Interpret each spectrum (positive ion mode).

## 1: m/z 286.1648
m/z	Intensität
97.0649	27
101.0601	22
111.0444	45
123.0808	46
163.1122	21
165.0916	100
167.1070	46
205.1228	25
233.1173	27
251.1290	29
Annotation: Best ion formula, uncertain: C14H24NO5+. RT = 166 s.
Fragment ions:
  m/z 97.0649 C6H9O+
  m/z 101.0601 C5H9O2+
  m/z 111.0444 C6H7O2+
  m/z 163.1122 C11H15O+
  m/z 165.0916 C10H13O2+
  m/z 167.1070 C10H15O2+
  m/z 205.1228 C13H17O2+ loss of CH7NO3
  m/z 233.1173 C14H17O3+ loss of 2 H2O + NH3
  m/z 251.1290 C14H19O4+ loss of H2O + NH3

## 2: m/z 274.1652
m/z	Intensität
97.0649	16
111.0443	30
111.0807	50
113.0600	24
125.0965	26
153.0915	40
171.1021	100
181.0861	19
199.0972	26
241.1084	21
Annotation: Likely formula C13H20O5 ([M+NH4]+, ion C13H24NO5+). RT = 180 s.
Fragment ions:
  m/z 97.0649 C6H9O+
  m/z 111.0443 C6H7O2+
  m/z 111.0807 C7H11O+
  m/z 113.0600 C6H9O2+
  m/z 125.0965 C8H13O+
  m/z 153.0915 C9H13O2+
  m/z 171.1021 C9H15O3+
  m/z 181.0861 C10H13O3+ loss of C3H11NO2
  m/z 199.0972 C10H15O4+ loss of C3H9NO

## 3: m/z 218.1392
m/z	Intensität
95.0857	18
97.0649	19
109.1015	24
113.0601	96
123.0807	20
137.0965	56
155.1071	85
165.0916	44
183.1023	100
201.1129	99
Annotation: The ion is C10H20NO4+. RT = 174 s.
Fragment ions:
  m/z 95.0857 C7H11+
  m/z 97.0649 C6H9O+
  m/z 109.1015 C8H13+
  m/z 113.0601 C6H9O2+
  m/z 137.0965 C9H13O+ loss of CH7NO3
  m/z 155.1071 C9H15O2+ loss of CH5NO2
  m/z 165.0916 C10H13O2+ loss of 2 H2O + NH3
  m/z 183.1023 C10H15O3+ loss of H2O + NH3
  m/z 201.1129 C10H17O4+ loss of NH3

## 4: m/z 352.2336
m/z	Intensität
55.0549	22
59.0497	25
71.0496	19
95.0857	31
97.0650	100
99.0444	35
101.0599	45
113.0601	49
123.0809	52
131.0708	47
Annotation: Likely formula C16H30O7 ([M+NH4]+, ion C16H34NO7+). Likely class: Organooxygen compounds. RT = 181 s.
Fragment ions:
  m/z 55.0549 C4H7+
  m/z 59.0497 C3H7O+
  m/z 71.0496 C4H7O+
  m/z 95.0857 C7H11+
  m/z 97.0650 C6H9O+
  m/z 99.0444 C5H7O2+
  m/z 101.0599 C5H9O2+
  m/z 113.0601 C6H9O2+
  m/z 131.0708 C6H11O3+

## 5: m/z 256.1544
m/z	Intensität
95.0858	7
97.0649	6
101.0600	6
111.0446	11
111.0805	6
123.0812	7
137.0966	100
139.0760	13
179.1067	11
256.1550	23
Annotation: The ion is C13H22NO4+. RT = 170 s.
Fragment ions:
  m/z 95.0858 C7H11+
  m/z 97.0649 C6H9O+
  m/z 101.0600 C5H9O2+
  m/z 111.0446 C6H7O2+
  m/z 111.0805 C7H11O+
  m/z 137.0966 C9H13O+
  m/z 139.0760 C8H11O2+
  m/z 179.1067 C11H15O2+ loss of C2H7NO2
  m/z 256.1550 C13H22NO4+ precursor

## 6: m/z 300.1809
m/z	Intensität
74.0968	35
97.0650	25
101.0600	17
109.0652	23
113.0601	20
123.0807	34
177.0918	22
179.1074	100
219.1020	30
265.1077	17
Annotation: The ion is C15H26NO5+. RT = 176 s.
Fragment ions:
  m/z 97.0650 C6H9O+
  m/z 101.0600 C5H9O2+
  m/z 109.0652 C7H9O+
  m/z 113.0601 C6H9O2+
  m/z 179.1074 C11H15O2+
  m/z 219.1020 C13H15O3+ loss of C2H11NO2

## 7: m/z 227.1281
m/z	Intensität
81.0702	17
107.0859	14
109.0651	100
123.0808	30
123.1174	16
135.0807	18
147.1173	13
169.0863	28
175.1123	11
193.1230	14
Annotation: The ion is C12H19O4+. RT = 177 s.
Fragment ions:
  m/z 81.0702 C6H9+
  m/z 107.0859 C8H11+
  m/z 109.0651 C7H9O+
  m/z 123.1174 C9H15+
  m/z 135.0807 C9H11O+ loss of C3H8O3
  m/z 147.1173 C11H15+ loss of CH4O4
  m/z 169.0863 C9H13O3+ loss of C3H6O

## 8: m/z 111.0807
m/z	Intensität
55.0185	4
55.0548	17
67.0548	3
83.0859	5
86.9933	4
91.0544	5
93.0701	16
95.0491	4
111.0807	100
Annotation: The ion is C7H11O+. RT = 162 s.
Fragment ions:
  m/z 55.0185 C3H3O+ loss of C4H8
  m/z 55.0548 C4H7+ loss of C3H4O
  m/z 67.0548 C5H7+ loss of C2H4O
  m/z 83.0859 C6H11+ loss of CO
  m/z 93.0701 C7H9+ loss of H2O
  m/z 95.0491 C6H7O+ loss of CH4
  m/z 111.0807 C7H11O+ precursor

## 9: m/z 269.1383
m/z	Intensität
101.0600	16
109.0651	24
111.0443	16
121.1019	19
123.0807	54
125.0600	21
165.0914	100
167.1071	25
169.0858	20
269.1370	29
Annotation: The ion is C14H21O5+. RT = 176 s.
Fragment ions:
  m/z 101.0600 C5H9O2+
  m/z 109.0651 C7H9O+
  m/z 111.0443 C6H7O2+
  m/z 121.1019 C9H13+
  m/z 125.0600 C7H9O2+
  m/z 165.0914 C10H13O2+
  m/z 167.1071 C10H15O2+
  m/z 169.0858 C9H13O3+
  m/z 269.1370 C14H21O5+ precursor

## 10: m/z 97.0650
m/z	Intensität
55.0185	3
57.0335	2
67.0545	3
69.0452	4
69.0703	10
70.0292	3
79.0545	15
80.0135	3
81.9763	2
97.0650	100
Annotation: The ion is C6H9O+. RT = 169 s.
Fragment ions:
  m/z 55.0185 C3H3O+ loss of C3H6
  m/z 57.0335 C3H5O+ loss of C3H4
  m/z 67.0545 C5H7+ loss of CH2O
  m/z 69.0703 C5H9+ loss of CO
  m/z 79.0545 C6H7+ loss of H2O
  m/z 97.0650 C6H9O+ precursor

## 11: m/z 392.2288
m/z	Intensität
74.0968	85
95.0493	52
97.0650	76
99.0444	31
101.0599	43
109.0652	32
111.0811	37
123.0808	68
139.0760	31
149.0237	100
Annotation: The ion is C18H34NO8+. RT = 175 s.
Fragment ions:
  m/z 95.0493 C6H7O+
  m/z 97.0650 C6H9O+
  m/z 99.0444 C5H7O2+
  m/z 101.0599 C5H9O2+
  m/z 109.0652 C7H9O+
  m/z 111.0811 C7H11O+
  m/z 139.0760 C8H11O2+
  m/z 149.0237 C8H5O3+

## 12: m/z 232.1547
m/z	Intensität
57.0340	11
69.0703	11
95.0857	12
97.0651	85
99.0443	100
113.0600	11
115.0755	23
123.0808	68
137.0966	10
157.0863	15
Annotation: The ion is C11H22NO4+. RT = 179 s.
Fragment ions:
  m/z 57.0340 C3H5O+
  m/z 69.0703 C5H9+
  m/z 95.0857 C7H11+
  m/z 97.0651 C6H9O+
  m/z 99.0443 C5H7O2+
  m/z 113.0600 C6H9O2+
  m/z 115.0755 C6H11O2+
  m/z 137.0966 C9H13O+ loss of C2H9NO3
  m/z 157.0863 C8H13O3+ loss of C3H9NO

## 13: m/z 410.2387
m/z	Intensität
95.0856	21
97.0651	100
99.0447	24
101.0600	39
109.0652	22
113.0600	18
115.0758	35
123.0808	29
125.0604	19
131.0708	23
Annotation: Likely formula C18H32O9 ([M+NH4]+, ion C18H36NO9+). RT = 182 s.
Fragment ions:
  m/z 95.0856 C7H11+
  m/z 97.0651 C6H9O+
  m/z 99.0447 C5H7O2+
  m/z 101.0600 C5H9O2+
  m/z 109.0652 C7H9O+
  m/z 113.0600 C6H9O2+
  m/z 115.0758 C6H11O2+
  m/z 125.0604 C7H9O2+
  m/z 131.0708 C6H11O3+

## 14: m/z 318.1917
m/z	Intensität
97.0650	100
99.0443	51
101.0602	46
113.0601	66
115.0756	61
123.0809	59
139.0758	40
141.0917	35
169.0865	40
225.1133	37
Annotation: The ion is C15H28NO6+. RT = 158 s.
Fragment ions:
  m/z 97.0650 C6H9O+
  m/z 99.0443 C5H7O2+
  m/z 101.0602 C5H9O2+
  m/z 113.0601 C6H9O2+
  m/z 115.0756 C6H11O2+
  m/z 139.0758 C8H11O2+
  m/z 141.0917 C8H13O2+
  m/z 169.0865 C9H13O3+
  m/z 225.1133 C12H17O4+ loss of C3H11NO2

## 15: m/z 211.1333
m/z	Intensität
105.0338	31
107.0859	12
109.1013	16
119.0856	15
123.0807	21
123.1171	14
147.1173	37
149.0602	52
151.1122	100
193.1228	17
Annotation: The ion is C12H19O3+. RT = 168 s.
Fragment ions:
  m/z 105.0338 C7H5O+
  m/z 107.0859 C8H11+
  m/z 109.1013 C8H13+
  m/z 119.0856 C9H11+ loss of C3H8O3
  m/z 123.1171 C9H15+ loss of C3H4O3
  m/z 147.1173 C11H15+ loss of CH2O2 + H2O
  m/z 149.0602 C9H9O2+ loss of C3H10O
  m/z 151.1122 C10H15O+ loss of C2H4O2
  m/z 193.1228 C12H17O2+ loss of H2O

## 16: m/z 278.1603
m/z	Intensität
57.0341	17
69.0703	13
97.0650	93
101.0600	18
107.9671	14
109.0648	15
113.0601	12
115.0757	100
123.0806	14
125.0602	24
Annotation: Likely formula C12H20O6 ([M+NH4]+, ion C12H24NO6+). RT = 184 s.
Fragment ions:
  m/z 57.0341 C3H5O+
  m/z 69.0703 C5H9+
  m/z 97.0650 C6H9O+
  m/z 101.0600 C5H9O2+
  m/z 109.0648 C7H9O+
  m/z 113.0601 C6H9O2+
  m/z 115.0757 C6H11O2+
  m/z 125.0602 C7H9O2+

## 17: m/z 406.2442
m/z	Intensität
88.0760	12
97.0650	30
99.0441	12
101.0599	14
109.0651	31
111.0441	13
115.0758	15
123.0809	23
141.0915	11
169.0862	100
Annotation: Likely formula C19H32O8 ([M+NH4]+, ion C19H36NO8+). RT = 177 s.
Fragment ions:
  m/z 97.0650 C6H9O+
  m/z 99.0441 C5H7O2+
  m/z 101.0599 C5H9O2+
  m/z 109.0651 C7H9O+
  m/z 111.0441 C6H7O2+
  m/z 115.0758 C6H11O2+
  m/z 141.0915 C8H13O2+
  m/z 169.0862 C9H13O3+

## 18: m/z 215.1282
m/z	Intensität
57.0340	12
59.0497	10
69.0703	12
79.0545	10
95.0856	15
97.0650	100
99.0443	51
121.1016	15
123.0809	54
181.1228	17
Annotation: Likely formula C11H18O4 ([M+H]+, ion C11H19O4+). RT = 184 s.
Fragment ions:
  m/z 57.0340 C3H5O+
  m/z 59.0497 C3H7O+
  m/z 69.0703 C5H9+
  m/z 79.0545 C6H7+
  m/z 95.0856 C7H11+
  m/z 97.0650 C6H9O+
  m/z 99.0443 C5H7O2+
  m/z 121.1016 C9H13+ loss of C2H6O4

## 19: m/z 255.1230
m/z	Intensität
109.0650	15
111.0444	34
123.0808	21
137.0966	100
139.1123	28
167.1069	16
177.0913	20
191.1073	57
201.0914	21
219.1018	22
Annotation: Likely formula C13H18O5 ([M+H]+, ion C13H19O5+). RT = 167 s.
Fragment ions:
  m/z 109.0650 C7H9O+
  m/z 111.0444 C6H7O2+
  m/z 137.0966 C9H13O+
  m/z 139.1123 C9H15O+
  m/z 167.1069 C10H15O2+ loss of C3H4O3
  m/z 177.0913 C11H13O2+ loss of C2H6O3
  m/z 191.1073 C12H15O2+ loss of CH2O2 + H2O
  m/z 201.0914 C13H13O2+ loss of 3 H2O
  m/z 219.1018 C13H15O3+ loss of 2 H2O

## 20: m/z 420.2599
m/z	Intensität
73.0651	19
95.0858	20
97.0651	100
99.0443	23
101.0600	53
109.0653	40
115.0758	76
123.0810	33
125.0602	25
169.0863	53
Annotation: Likely formula C20H34O8 ([M+NH4]+, ion C20H38NO8+). RT = 174 s.
Fragment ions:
  m/z 73.0651 C4H9O+
  m/z 95.0858 C7H11+
  m/z 97.0651 C6H9O+
  m/z 99.0443 C5H7O2+
  m/z 101.0600 C5H9O2+
  m/z 109.0653 C7H9O+
  m/z 115.0758 C6H11O2+
  m/z 125.0602 C7H9O2+
  m/z 169.0863 C9H13O3+

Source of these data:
Sample origin: Homo sapiens
Instrument: Q Exactive
Sample: material: tooth crown (enamel and dentin); treatment: peroxymonosulfate bleaching; method: C18 LC-MS/MS positive mode DDA, Q Exactive
Data set: phase 3 300 human teeth samples
